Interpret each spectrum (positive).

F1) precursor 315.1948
69.070 37 C5H9+
95.085 55 C7H11+
105.069 81 C8H9+
117.069 81 C9H9+
119.085 60 C9H11+
120.089 33
128.060 30
131.084 42
145.064 100 C10H9O+
171.080 53 C12H11O+
173.096 39 C12H13O+
187.112 72 C13H15O+
199.111 46 C14H15O+
253.195 38 C19H25+
Annotation: C20H27O3+; most likely C20H26O3 as [M+H]+. No structure assigned. Confidence 0.92. Eluted at 6.4 min.
Possible structures for C20H26O3 [M+H]+ (probability): 40% CC(C)c1ccc2c(c1)C(=O)CC1C(C)(C(=O)O)CCCC21C; 60% not listed

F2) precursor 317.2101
125.132 22 C9H17+
147.116 37 C11H15+
161.095 27 C11H13O+
167.069 23
191.142 21 C13H19O+
193.120 39
215.141 22
217.120 22
255.211 66 C19H27+
271.206 72 C19H27O+
273.222 34 C19H29O+
299.201 20 C20H27O2+
301.212 45
317.209 100 C20H29O3+ precursor
Annotation: The ion is C20H29O3+. Confidence 0.99. Eluted at 6.4 min.

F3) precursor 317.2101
57.070 48 C4H9+
59.051 45
69.069 73 C5H9+
81.070 100 C6H9+
93.068 83
95.086 80 C7H11+
105.070 99 C8H9+
109.101 63 C8H13+
121.064 66
131.087 65
133.100 60 C10H13+
143.086 76 C11H11+
145.101 72 C11H13+
217.159 50 C15H21O+
Annotation: The ion is C20H29O3+. Confidence 0.98. Eluted at 6.4 min.

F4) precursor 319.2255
57.034 25 C3H5O+
67.054 37 C5H7+
69.033 23 C4H5O+
81.070 64 C6H9+
93.069 35
95.086 100 C7H11+
121.064 26 C8H9O+
135.079 41
135.115 35
144.909 23
166.131 27
171.117 50 C13H15+
199.146 25
223.111 30
Annotation: The ion is C20H31O3+. Confidence 0.99. Eluted at 6.4 min.

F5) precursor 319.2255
55.054 100 C4H7+
67.054 73 C5H7+
68.057 28
69.070 63 C5H9+
77.039 26 C6H5+
79.054 34 C6H7+
83.085 20 C6H11+
91.054 58 C7H7+
95.086 78 C7H11+
105.069 95 C8H9+
109.099 24
119.085 34 C9H11+
159.118 26
197.129 19
Annotation: Ion formula probably C20H31O3+. Confidence 0.85. Eluted at 6.4 min.

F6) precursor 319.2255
55.054 99 C4H7+
57.070 27 C4H9+
69.070 75 C5H9+
71.048 28
79.053 52
93.070 100 C7H9+
95.085 35 C7H11+
96.089 34
105.070 26 C8H9+
117.069 39 C9H9+
133.099 30
145.101 26 C11H13+
147.113 25
171.118 54
Annotation: The ion is C20H31O3+. Confidence 1.00. Eluted at 6.4 min.

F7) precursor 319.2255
53.039 29 C4H5+
67.054 36 C5H7+
68.057 34
79.054 42 C6H7+
81.069 100 C6H9+
91.054 69 C7H7+
93.071 24
105.069 40
129.066 35
131.085 37 C10H11+
133.065 26 C9H9O+
143.085 19 C11H11+
169.102 26 C13H13+
174.102 22
Annotation: The ion is C20H31O3+. Confidence 1.00. Eluted at 6.4 min.

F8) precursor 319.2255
55.018 22 C3H3O+
55.054 37 C4H7+
67.054 100 C5H7+
69.070 48 C5H9+
79.053 33 C6H7+
83.085 17 C6H11+
91.054 15 C7H7+
93.071 17 C7H9+
95.086 13 C7H11+
119.084 14 C9H11+
127.052 15
128.061 12
129.068 20
143.082 13
Annotation: Ion formula probably C20H31O3+. Confidence 0.82. Eluted at 6.4 min.
Possible structures for C20H34O5 [M+H-2H2O]+ (probability): 11% PGD1, CCCCCC(O)C=CC1C(=O)CC(O)C1CCCCCCC(=O)O; 89% not listed

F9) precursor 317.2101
55.054 62 C4H7+
67.054 100 C5H7+
77.037 36
81.069 33 C6H9+
91.054 43 C7H7+
93.069 29 C7H9+
105.069 45 C8H9+
117.069 38 C9H9+
119.085 25 C9H11+
129.069 66 C10H9+
131.083 42
132.092 34
143.088 22
159.080 28 C11H11O+
Annotation: The ion is C20H29O3+. Confidence 1.00. Eluted at 6.5 min.
Possible structures (probability): 24% PGI2, CCCCCC(O)C=CC1C(O)CC2OC(=CCCCC(=O)O)CC21 as [M+H-2H2O]+; 6% 15-deoxy-PGJ2, CCCCCC=CC=C1C(=O)C=CC1CC=CCCCC(=O)O as [M+H]+; 5% Prostaglandin E2, CCCCCC(O)C=CC1C(O)CC(=O)C1CC=CCCCC(=O)O as [M+H-2H2O]+; 65% not listed

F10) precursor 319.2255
69.070 100 C5H9+
81.070 75 C6H9+
107.083 39
109.100 44 C8H13+
119.086 62 C9H11+
121.099 42
135.080 60 C9H11O+
145.104 75
146.932 48
147.115 40
163.111 63 C11H15O+
174.103 39 C12H14O+•
217.154 42
302.891 54
Annotation: The ion is C20H31O3+. Confidence 0.98. Eluted at 6.5 min.

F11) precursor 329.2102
89.059 21
135.116 18 C10H15+
149.133 25 C11H17+
161.095 20 C11H13O+
187.142 24
193.121 16
201.127 100 C14H17O+
201.165 9
213.127 35 C15H17O+
227.143 30 C16H19O+
240.272 12
255.173 17 C18H23O+
297.184 20 C20H25O2+
329.210 72 C21H29O3+ precursor
Annotation: The ion is C21H29O3+. Confidence 0.92. Eluted at 6.6 min.
Possible structures for C21H28O3 [M+H]+ (probability): 11% COC(=O)C1(C)CCCC2(C)c3cc(O)c(C(C)C)cc3C=CC12; 10% Cc1c(C(C)C)ccc2c1C(=O)CC1C(C)(C(=O)O)CCCC21C; 79% not listed

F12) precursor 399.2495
55.054 28 C4H7+
57.069 59 C4H9+
59.048 10 C3H7O+
83.085 62 C6H11+
84.090 8
89.059 21 C4H9O2+
98.983 17 H4O4P+
101.095 97 C6H13O+
143.011 23 C2H8O5P+
199.072 100 C6H16O5P+
200.073 23
227.102 14
281.154 10
300.163 11
Annotation: C18H39O7P, seen as [M+H]+. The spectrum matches Tri(butoxyethyl)phosphate, CCCCOCCOP(=O)(OCCOCCCC)OCCOCCCC (MSI level 2). No standard was run, so an isomer is possible. (Organic acids and derivatives > Organic phosphoric acids and derivatives). Eluted at 6.6 min.

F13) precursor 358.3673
57.070 61 C4H9+
59.051 11
62.060 13
70.064 54
71.086 39 C5H11+
85.102 11
86.060 12
88.075 100
102.091 17
106.085 30
134.105 8
148.084 10
340.358 9 C22H46NO+
358.367 8 C22H48NO2+ precursor
Annotation: The ion is C22H48NO2+. Confidence 1.00. Eluted at 6.8 min.

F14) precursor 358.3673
55.055 24
57.070 100 C4H9+
58.065 40 C3H8N+
70.065 53 C4H8N+
79.054 13 C6H7+
85.103 21
88.075 63 C4H10NO+
89.078 20
97.066 14
106.085 28 C4H12NO2+
109.101 21 C8H13+
203.137 22
296.329 13 C20H42N+
358.364 14 C22H48NO2+ precursor
Annotation: The ion is C22H48NO2+. Confidence 0.98. Eluted at 6.8 min.

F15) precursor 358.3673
57.070 43 C4H9+
67.004 24
70.065 100 C4H8N+
72.088 18
75.045 15
77.039 7
86.059 11 C4H8NO+
88.076 31 C4H10NO+
91.054 13
105.032 16
143.085 18
145.097 12
167.068 13
197.091 9
Annotation: The ion is C22H48NO2+. Confidence 0.93. Eluted at 6.8 min.

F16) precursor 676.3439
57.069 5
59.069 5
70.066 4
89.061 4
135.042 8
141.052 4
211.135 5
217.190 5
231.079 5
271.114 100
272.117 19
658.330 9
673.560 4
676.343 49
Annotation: Unknown. Eluted at 7.1 min.

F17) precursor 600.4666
57.069 26 C4H9+
71.086 18 C5H11+
72.087 4
73.065 26 C4H9O+
83.086 16 C6H11+
85.102 12 C6H13+
87.043 6 C4H7O2+
89.059 100 C4H9O2+
90.063 7
99.117 5 C7H15+
113.130 10
117.091 7 C6H13O2+
133.084 20
177.106 3
Annotation: C30H62O10, [M+NH4]+: Polidocanol or an isomer (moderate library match). OCCOCCOCCOCCOCCOCCOCCOCCOCCOCCCCCCCCCCCC Chain, branch and double-bond positions are not determined. Belongs to Organic oxygen compounds / Organooxygen compounds. Eluted at 7.5 min.

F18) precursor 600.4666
55.055 14 C4H7+
57.070 58 C4H9+
58.961 6
59.050 6 C3H7O+
71.086 9 C5H11+
73.065 16 C4H9O+
85.101 25 C6H13+
87.043 10 C4H7O2+
89.060 100 C4H9O2+
124.996 10
133.086 5 C6H13O3+
154.105 5
177.106 15
197.123 7
Annotation: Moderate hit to Polidocanol, C(COCCOCCOCCOCCOCCOCCOCCOCCCCCCCCCCCC)OCCO; C30H62O10 as [M+NH4]+. The formula is firmer than the structure. The spectrum does not place double bonds or branches. Compound class: Organooxygen compounds. Eluted at 7.5 min.

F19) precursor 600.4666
55.055 10 C4H7+
57.070 100 C4H9+
58.072 3
71.086 65 C5H11+
85.101 17 C6H13+
89.060 87 C4H9O2+
99.116 4
103.074 9
109.004 6
217.155 9
475.040 2
Annotation: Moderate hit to Polidocanol, CCCCCCCCCCCCOCCOCCOCCOCCOCCOCCOCCOCCOCCO; C30H62O10 as [M+NH4]+. The formula is firmer than the structure. Branching and double-bond position are not determined by this spectrum. (Organooxygen compounds). Eluted at 7.5 min.

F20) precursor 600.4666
57.033 8
57.070 100 C4H9+
62.981 5
69.070 12 C5H9+
71.086 38 C5H11+
73.064 19 C4H9O+
87.044 10 C4H7O2+
89.059 48 C4H9O2+
90.062 6
97.065 9
97.100 4
99.044 7
161.093 4
Annotation: C30H62O10, [M+NH4]+: Polidocanol or an isomer (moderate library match). C(O)COCCOCCOCCOCCOCCOCCOCCOCCOCCCCCCCCCCCC Chain, branch and double-bond positions are not determined. Compound class: Organooxygen compounds. Eluted at 7.5 min.

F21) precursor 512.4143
57.070 100 C4H9+
69.070 22 C5H9+
71.085 25 C5H11+
73.027 11
73.066 6
77.037 9
89.059 24 C4H9O2+
90.061 3
222.103 8
282.279 14
338.044 6
Annotation: C26H58NO8+; most likely C26H54O8 as [M+NH4]+. No structure assigned. Class: Organooxygen compounds. Confidence 0.91. Eluted at 7.5 min.
Possible structures for C26H54O8 [M+NH4]+ (probability): 53% Dodecylheptaglycol, CCCCCCCCCCCCOCCOCCOCCOCCOCCOCCOCCO; 47% not listed

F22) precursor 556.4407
71.085 26 C5H11+
86.104 26
89.059 100 C4H9O2+
97.100 25
127.146 12
133.086 42 C6H13O3+
177.110 62
221.137 38 C10H21O5+
259.185 19
283.256 25
301.271 15 C18H37O3+
483.216 11
539.410 43
540.411 18
Annotation: C28H62NO9+; most likely C28H58O9 as [M+NH4]+. No structure assigned. Class: Organooxygen compounds. Confidence 1.00. Eluted at 7.6 min.
Possible structures for C28H58O9 [M+NH4]+ (probability): 50% Octaethylene glycol monododecyl ether, CCCCCCCCCCCCOCCOCCOCCOCCOCCOCCOCCOCCO; 5% CCCCCCOCCOCCOCCOCCOCCOCCOCCOCCOCCCCCC; 4% CCCCCCCOCCOCCOCCOCCOCCOCCOCCOCCOCCCCC; 41% not listed

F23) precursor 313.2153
53.038 33 C4H5+
55.053 62
77.038 24 C6H5+
91.054 100 C7H7+
117.069 34 C9H9+
128.063 24
129.070 57 C10H9+
156.092 27 C12H12+•
157.101 29 C12H13+
168.092 47 C13H12+•
169.098 41
195.115 32
197.125 29
241.085 26
Annotation: The ion is C21H29O2+. Confidence 0.96. Eluted at 7.7 min.

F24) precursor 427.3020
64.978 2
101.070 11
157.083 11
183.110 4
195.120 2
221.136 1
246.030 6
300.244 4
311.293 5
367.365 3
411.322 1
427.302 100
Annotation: No annotation. Eluted at 8.0 min.

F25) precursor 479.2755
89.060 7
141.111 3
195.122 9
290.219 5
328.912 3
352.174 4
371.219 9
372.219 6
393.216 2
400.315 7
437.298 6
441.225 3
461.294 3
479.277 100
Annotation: Not annotated. Eluted at 8.0 min.

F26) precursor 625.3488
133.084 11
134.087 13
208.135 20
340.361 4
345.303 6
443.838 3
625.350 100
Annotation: Unassigned. Eluted at 8.2 min.

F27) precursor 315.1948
69.070 51 C5H9+
77.038 39 C6H5+
79.052 41
91.054 91 C7H7+
93.071 33 C7H9+
94.059 25
102.090 51
117.069 59
121.101 35 C9H13+
128.062 29 C10H8+•
129.070 100 C10H9+
171.080 34 C12H11O+
172.082 38
173.088 35
Annotation: The ion is C20H27O3+. Confidence 0.97. Eluted at 8.3 min.
Possible structures for C20H26O3 [M+H]+ (probability): 30% C=CCC1=C(C)C(OC(=O)C2C(C=CC(C)=O)C2(C)C)CC1=C; 10% C#CC1(O)CCC2C3CCC4=CC(=O)CCC4(O)C3CCC21C; 6% C#CC1(O)CCC2C3CCC4=CC(=O)CCC4C3(O)CCC21C; 54% not listed

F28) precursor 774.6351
184.072 100 C9H12O4+•
349.214 10
452.293 10
589.473 5
589.545 5
590.556 9
591.567 28 C39H75O3+
592.580 12 C42H74N+
648.862 6
654.896 7
690.045 5
692.401 6
760.053 13
774.639 45 C44H89NO7P+ precursor
Annotation: Level 3: PC O-36:1 | C44H88NO7P | [M+H]+. Only the total of carbons and double bonds is known. Eluted at 8.3 min.

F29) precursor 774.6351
67.014 9
177.109 5
184.073 100 C5H15NO4P+
185.077 3
190.070 4
327.200 8
512.330 5
589.552 10 C39H73O3+
591.567 28 C39H75O3+
760.552 13
774.635 66 C44H89NO7P+ precursor
Annotation: Level 3: PC O-36:1 | C44H88NO7P | [M+H]+. Sum composition; the individual chains are not resolved. Eluted at 8.4 min.

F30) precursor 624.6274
55.054 79 C4H7+
57.070 82 C4H9+
69.070 42 C5H9+
70.065 62 C4H8N+
88.075 81 C4H10NO+
89.060 64
97.099 30
102.090 66
201.202 35
210.146 37
311.294 100 C20H39O2+
312.296 27
340.351 51
358.359 33
Annotation: The ion is C40H82NO3+. Class: Fatty Acyls. Confidence 0.99. Eluted at 8.6 min.
Possible structures for C40H81NO3 [M+H]+ (probability): 45% 2-[2-hydroxyethyl(octadecyl)amino]ethyl octadecanoate, CCCCCCCCCCCCCCCCCCN(CCO)CCOC(=O)CCCCCCCCCCCCCCCCC; 55% not listed

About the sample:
Source: Tolypocladium inflatum
Instrument: 6545 Q-TOF LC/MS
Preparation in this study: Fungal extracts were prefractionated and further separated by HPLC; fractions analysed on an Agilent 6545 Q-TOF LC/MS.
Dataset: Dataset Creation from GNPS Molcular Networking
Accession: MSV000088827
